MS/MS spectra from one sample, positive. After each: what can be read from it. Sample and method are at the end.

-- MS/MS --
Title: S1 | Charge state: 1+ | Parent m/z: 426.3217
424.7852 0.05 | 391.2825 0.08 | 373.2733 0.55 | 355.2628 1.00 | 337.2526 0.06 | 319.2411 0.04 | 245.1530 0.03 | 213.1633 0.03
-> [M+NH4]+ of cholic acid (C24H40O5); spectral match. CC(CCC(=O)O)C1CCC2C3C(O)CC4CC(O)CCC4(C)C3CC(O)C12C. Belongs to Lipids and lipid-like molecules / Steroids and steroid derivatives. Retention time: 0.5 min.
Annotated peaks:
391.2825: C24H39O4+
373.2733: C24H37O3+
355.2628: C24H35O2+
337.2526: C24H33O+
213.1633: C16H21+

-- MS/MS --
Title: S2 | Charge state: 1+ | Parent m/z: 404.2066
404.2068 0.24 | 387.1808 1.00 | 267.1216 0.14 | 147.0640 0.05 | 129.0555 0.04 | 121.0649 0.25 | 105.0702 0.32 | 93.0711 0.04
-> Ion C22H30NO6+, likely [M+NH4]+ of C22H26O6; structure open. Retention time: 0.6 min.
Annotated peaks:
404.2068: precursor
387.1808: C22H27O6+
267.1216: C14H19O5+
129.0555: C6H9O3+
121.0649: C8H9O+
105.0702: C8H9+
Possible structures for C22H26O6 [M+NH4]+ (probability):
Cc1ccc(C2OC3COC(c4ccc(C)cc4)OC3C(C(O)CO)O2)cc1, p=0.47
Cc1cccc(C2OC3COC(c4cccc(C)c4)OC3C(C(O)CO)O2)c1, p=0.06
Cc1ccccc1C1OC2COC(c3ccccc3C)OC2C(C(O)CO)O1, p=0.05
Cc1ccc(C2OCC(C3OC(c4ccc(C)cc4)OC3C(O)CO)O2)cc1, p=0.04
not listed, p=0.38

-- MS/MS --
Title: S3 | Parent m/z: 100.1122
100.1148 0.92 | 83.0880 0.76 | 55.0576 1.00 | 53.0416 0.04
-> Not annotated. Retention time: 0.9 min.

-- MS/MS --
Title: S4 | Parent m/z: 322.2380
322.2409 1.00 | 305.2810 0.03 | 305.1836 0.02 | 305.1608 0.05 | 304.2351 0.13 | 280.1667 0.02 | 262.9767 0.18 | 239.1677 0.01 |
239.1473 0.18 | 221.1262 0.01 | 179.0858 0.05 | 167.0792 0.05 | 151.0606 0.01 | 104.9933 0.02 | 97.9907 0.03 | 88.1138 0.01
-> No confident match or formula. Retention time: 0.9 min.

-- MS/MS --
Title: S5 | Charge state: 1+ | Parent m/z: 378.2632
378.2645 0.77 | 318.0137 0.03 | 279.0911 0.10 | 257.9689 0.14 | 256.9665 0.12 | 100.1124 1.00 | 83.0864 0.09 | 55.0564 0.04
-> Ion C22H36NO4+, likely [M+H]+ of C22H35NO4; structure open. Class: Benzene and substituted derivatives. Retention time: 1.1 min.
Annotated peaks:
378.2645: precursor
100.1124: C6H14N+
83.0864: C6H11+

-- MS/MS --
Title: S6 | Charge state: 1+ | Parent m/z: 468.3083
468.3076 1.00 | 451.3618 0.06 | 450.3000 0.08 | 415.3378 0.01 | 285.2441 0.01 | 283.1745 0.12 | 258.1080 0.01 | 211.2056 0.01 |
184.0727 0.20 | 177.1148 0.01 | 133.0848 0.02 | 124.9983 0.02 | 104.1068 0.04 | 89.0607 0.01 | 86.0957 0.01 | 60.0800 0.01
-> LPC 14:0, C22H46NO7P, [M+H]+; lysophosphatidylcholine by its class-specific fragments. Retention time: 1.1 min.
Annotated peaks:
468.3076: precursor
450.3000: C22H45NO6P+
285.2441: C17H33O3+
211.2056: C14H27O+
184.0727: C5H15NO4P+
104.1068: C5H14NO+
89.0607: C4H9O2+

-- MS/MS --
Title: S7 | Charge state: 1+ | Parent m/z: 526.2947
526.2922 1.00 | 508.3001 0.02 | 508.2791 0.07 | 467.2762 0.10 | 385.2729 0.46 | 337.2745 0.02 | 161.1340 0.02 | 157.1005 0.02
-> LPE 22:6, C27H44NO7P, [M+H]+; lysophosphatidylethanolamine by its class-specific fragments. The chain is known only by its carbons and double bonds. Retention time: 1.2 min.
Annotated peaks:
526.2922: precursor
385.2729: C25H37O3+
337.2745: C21H37O3+
157.1005: C12H13+

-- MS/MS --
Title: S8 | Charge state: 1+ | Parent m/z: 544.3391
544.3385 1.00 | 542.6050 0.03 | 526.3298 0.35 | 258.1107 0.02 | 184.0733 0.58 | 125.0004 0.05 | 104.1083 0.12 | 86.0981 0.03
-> Level 3: LPC 20:4 | C28H50NO7P | [M+H]+. Retention time: 1.2 min.
Annotated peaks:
544.3385: precursor
526.3298: C28H49NO6P+
184.0733: C5H15NO4P+
125.0004: C2H6O4P+

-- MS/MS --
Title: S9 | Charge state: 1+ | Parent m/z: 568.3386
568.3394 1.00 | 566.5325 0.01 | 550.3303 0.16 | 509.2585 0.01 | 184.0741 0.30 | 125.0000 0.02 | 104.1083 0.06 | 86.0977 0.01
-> lysophosphatidylcholine; LPC 22:6; C30H50NO7P; [M+H]+. Double-bond position and branching are not determined. Retention time: 1.2 min.
Annotated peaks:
568.3394: precursor
550.3303: C30H49NO6P+
184.0741: C5H15NO4P+
125.0000: C2H6O4P+

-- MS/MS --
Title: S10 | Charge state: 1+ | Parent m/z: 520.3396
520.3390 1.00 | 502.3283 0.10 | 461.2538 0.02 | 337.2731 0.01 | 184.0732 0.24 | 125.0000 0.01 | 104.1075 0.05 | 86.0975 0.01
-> Level 3: LPC 18:2 | C26H50NO7P | [M+H]+. Retention time: 1.5 min.
Annotated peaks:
520.3390: precursor
502.3283: C26H49NO6P+
184.0732: C5H15NO4P+
125.0000: C2H6O4P+
104.1075: C5H14NO+

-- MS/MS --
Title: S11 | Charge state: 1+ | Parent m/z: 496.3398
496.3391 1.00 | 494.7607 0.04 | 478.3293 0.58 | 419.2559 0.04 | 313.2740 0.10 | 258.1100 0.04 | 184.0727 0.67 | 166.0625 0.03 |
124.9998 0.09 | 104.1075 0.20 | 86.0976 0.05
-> Fragments are those of a lysophosphatidylcholine. Mass fits LPC 16:0, C24H50NO7P, as [M+H]+. Retention time: 1.6 min.
Annotated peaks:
496.3391: precursor
478.3293: C24H49NO6P+
419.2559: C21H40O6P+
313.2740: C19H37O3+
258.1100: C8H21NO6P+
184.0727: C5H15NO4P+
166.0625: C5H13NO3P+
124.9998: C2H6O4P+
104.1075: C5H14NO+

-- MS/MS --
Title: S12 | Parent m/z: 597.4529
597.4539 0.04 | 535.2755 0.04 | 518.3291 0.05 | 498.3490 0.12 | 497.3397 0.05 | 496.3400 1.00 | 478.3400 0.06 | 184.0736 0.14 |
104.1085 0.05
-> Unassigned. Retention time: 1.6 min.

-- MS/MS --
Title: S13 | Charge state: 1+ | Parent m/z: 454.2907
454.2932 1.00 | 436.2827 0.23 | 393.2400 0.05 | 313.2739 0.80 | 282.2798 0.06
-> lysophosphatidylethanolamine; LPE 16:0; C21H44NO7P; [M+H]+. Retention time: 1.6 min.
Annotated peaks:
454.2932: precursor
436.2827: C21H43NO6P+
393.2400: C19H38O6P+
313.2739: C19H37O3+
282.2798: C18H36NO+

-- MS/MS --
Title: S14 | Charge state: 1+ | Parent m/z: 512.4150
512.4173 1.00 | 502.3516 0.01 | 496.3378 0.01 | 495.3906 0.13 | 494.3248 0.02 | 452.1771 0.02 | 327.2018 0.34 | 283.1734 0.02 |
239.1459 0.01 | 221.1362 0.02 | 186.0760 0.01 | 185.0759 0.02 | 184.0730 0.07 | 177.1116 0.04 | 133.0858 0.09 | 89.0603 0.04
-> Ion C26H58NO8+, likely [M+NH4]+ of C26H54O8; structure open. Class: Organooxygen compounds. Retention time: 1.7 min.
Annotated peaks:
512.4173: precursor
495.3906: C26H55O8+
327.2018: C14H31O8+
184.0730: C9H12O4+•
177.1116: C8H17O4+
133.0858: C6H13O3+
89.0603: C4H9O2+
Possible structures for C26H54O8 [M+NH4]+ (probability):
Dodecylheptaglycol, CCCCCCCCCCCCOCCOCCOCCOCCOCCOCCOCCO, p=0.14
CCCCCCCCCCC(C)OCCOCCOCCOCCOCCOCCOCCO (in silico), p=0.07
CCCCCCCC(CCCC)OCCOCCOCCOCCOCCOCCOCCO, p=0.06
not listed, p=0.73

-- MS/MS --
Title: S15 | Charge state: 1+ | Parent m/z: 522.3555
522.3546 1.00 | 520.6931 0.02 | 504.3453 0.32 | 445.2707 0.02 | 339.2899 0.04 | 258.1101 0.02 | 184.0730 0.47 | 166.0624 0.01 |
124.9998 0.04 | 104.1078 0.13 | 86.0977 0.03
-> Lipid: LPC 18:1 (C26H52NO7P, [M+H]+). Retention time: 1.7 min.
Annotated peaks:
522.3546: precursor
504.3453: C26H51NO6P+
445.2707: C23H42O6P+
339.2899: C21H39O3+
258.1101: C8H21NO6P+
184.0730: C5H15NO4P+
124.9998: C2H6O4P+
104.1078: C5H14NO+

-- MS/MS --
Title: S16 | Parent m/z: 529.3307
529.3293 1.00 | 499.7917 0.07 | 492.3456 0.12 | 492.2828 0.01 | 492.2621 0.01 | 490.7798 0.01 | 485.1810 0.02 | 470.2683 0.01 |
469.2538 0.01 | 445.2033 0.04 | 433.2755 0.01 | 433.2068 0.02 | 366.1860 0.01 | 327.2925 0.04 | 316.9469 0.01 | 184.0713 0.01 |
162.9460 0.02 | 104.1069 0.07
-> No confident match or formula. Retention time: 2.0 min.

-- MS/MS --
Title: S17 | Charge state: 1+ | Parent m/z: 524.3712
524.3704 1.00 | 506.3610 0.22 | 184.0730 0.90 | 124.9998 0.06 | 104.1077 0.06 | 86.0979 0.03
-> lysophosphatidylcholine; LPC 18:0; C26H54NO7P; [M+H]+. Retention time: 2.2 min.
Annotated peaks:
524.3704: precursor
506.3610: C26H53NO6P+
184.0730: C5H15NO4P+
124.9998: C2H6O4P+
104.1077: C5H14NO+

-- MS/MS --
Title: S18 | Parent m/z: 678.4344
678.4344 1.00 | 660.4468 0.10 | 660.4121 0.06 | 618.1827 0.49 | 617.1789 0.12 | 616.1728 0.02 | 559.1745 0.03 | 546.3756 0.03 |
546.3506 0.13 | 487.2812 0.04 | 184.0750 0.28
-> No confident match or formula. Retention time: 2.3 min.

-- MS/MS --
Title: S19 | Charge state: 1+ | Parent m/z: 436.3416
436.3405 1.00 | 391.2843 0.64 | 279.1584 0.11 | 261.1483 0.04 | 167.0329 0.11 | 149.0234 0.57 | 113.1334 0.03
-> Ion C26H46NO4+, likely [M+NH4]+ of C26H42O4; structure open. Class: Benzene and substituted derivatives. Retention time: 3.6 min.
Annotated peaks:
436.3405: precursor
391.2843: C24H39O4+
279.1584: C16H23O4+
149.0234: C8H5O3+
113.1334: C8H17+

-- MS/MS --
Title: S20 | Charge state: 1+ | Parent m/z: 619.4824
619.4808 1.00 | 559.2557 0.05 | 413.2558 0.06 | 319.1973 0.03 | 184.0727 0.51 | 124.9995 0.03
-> Fragments are those of a sphingomyelin. Mass fits SM 28:1;O2, C33H67N2O6P, as [M+H]+. Retention time: 3.6 min.
Annotated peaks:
619.4808: precursor
184.0727: C5H15NO4P+
124.9995: C2H6O4P+

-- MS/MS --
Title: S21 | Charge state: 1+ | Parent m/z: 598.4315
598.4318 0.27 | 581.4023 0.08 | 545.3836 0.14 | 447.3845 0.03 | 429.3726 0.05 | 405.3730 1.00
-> Ion C33H60NO8+, likely [M+NH4]+ of C33H56O8; structure open. Retention time: 3.8 min.
Annotated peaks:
598.4318: precursor
581.4023: C33H57O8+
545.3836: C33H53O6+
429.3726: C29H49O2+
405.3730: C27H49O2+
Possible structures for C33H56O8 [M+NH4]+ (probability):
CCCCCCCCCCCCCCCCCCCCCc1cc(O)cc(OC2OC(C(=O)O)C(O)C(O)C2O)c1 (in silico), p=0.21
not listed, p=0.79

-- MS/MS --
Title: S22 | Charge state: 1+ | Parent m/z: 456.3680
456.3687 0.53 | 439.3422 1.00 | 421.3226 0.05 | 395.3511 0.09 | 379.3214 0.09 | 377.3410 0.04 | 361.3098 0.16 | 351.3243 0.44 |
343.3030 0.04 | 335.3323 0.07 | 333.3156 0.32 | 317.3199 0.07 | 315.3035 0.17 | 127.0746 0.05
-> Ion C26H50NO5+, likely [M+NH4]+ of C26H46O5; structure open. Class: Fatty Acyls. Retention time: 4.0 min.
Annotated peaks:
456.3687: precursor
439.3422: C26H47O5+
395.3511: C25H47O3+
379.3214: C24H43O3+
361.3098: C24H41O2+
351.3243: C23H43O2+
335.3323: C23H43O+
333.3156: C23H41O+
317.3199: C23H41+
315.3035: C23H39+
127.0746: C7H11O2+
Possible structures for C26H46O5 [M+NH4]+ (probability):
CCCCCCCCCCCCCCCCCC=C1CC(CO)(COC(C)=O)OC1=O, p=0.46
not listed, p=0.54

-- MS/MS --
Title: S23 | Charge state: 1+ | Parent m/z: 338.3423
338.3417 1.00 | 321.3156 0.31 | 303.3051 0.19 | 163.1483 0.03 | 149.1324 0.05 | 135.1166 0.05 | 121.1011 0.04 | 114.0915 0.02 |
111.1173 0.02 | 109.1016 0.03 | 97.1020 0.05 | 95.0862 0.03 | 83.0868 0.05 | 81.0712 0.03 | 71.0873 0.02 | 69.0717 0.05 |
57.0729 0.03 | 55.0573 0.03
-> Ion formula C22H44NO+; adduct and structure open. Class: Fatty Acyls. Retention time: 4.4 min.
Annotated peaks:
338.3417: precursor
321.3156: C22H41O+
303.3051: C22H39+
163.1483: C12H19+
149.1324: C11H17+
135.1166: C10H15+
121.1011: C9H13+
114.0915: C6H12NO+
111.1173: C8H15+
109.1016: C8H13+
97.1020: C7H13+
95.0862: C7H11+

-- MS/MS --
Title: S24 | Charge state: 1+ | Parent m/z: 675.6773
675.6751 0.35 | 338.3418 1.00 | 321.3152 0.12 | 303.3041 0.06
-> Ion formula C44H87N2O2+; adduct and structure open. Class: Fatty Acyls. Retention time: 4.5 min.
Annotated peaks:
675.6751: precursor
338.3418: C22H44NO+
321.3152: C22H41O+
303.3041: C22H39+

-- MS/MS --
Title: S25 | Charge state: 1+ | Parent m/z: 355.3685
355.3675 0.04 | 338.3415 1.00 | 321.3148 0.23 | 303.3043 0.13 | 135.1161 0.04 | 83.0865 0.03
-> Ion formula probably C22H47N2O+. Retention time: 4.5 min.
Annotated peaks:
355.3675: precursor
338.3415: C22H44NO+
135.1161: C10H15+

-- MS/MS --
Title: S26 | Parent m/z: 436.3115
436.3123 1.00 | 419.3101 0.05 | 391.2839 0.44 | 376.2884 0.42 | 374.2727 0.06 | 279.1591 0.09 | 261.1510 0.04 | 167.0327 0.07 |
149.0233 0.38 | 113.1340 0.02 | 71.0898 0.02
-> Unknown. Retention time: 4.5 min.

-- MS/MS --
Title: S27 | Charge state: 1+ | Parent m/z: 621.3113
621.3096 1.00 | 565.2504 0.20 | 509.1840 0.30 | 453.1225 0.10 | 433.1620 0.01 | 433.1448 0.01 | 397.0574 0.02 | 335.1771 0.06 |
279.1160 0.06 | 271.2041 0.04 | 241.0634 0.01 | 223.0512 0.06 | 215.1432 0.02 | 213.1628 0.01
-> Ion C33H51O7P2+, likely [M+H]+ of C33H50O7P2; structure open. Class: Benzene and substituted derivatives. Retention time: 4.7 min.
Annotated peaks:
621.3096: precursor
565.2504: C29H43O7P2+
509.1840: C25H35O7P2+
453.1225: C21H27O7P2+
335.1771: C19H28O3P+
223.0512: C11H12O3P+
215.1432: C15H19O+
Possible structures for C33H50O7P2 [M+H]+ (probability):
CC(C)(C)c1ccc(OP2OCC3(CO2)COP(=O)(Oc2ccc(C(C)(C)C)cc2C(C)(C)C)OC3)c(C(C)(C)C)c1, p=0.30
CC(C)(C)c1ccc(OP2(=O)OCC3(CO2)COP(=O)(c2ccc(C(C)(C)C)cc2C(C)(C)C)OC3)c(C(C)(C)C)c1 (in silico), p=0.04
not listed, p=0.66

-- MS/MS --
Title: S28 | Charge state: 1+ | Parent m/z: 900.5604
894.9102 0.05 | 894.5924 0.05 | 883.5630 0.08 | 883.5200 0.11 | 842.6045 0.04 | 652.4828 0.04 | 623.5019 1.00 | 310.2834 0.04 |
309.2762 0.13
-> Level 3: PI 38:6 | C47H79O13P | [M+NH4]+. Retention time: 5.1 min.

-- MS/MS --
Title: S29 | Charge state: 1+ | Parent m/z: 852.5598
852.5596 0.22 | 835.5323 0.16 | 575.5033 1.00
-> Ion C43H83NO13P+, likely [M+NH4]+ of C43H79O13P; structure open. Class: Glycerophospholipids. Retention time: 5.2 min.
Annotated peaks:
852.5596: precursor
835.5323: C43H80O13P+
575.5033: C37H67O4+

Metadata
Organism: Rattus norvegicus
Material: plasma
Method: RP LC-QTOF
Title: Metabolomics Workbench ST000759 - GNPS - Age and exercise effect on metabolomics in rats
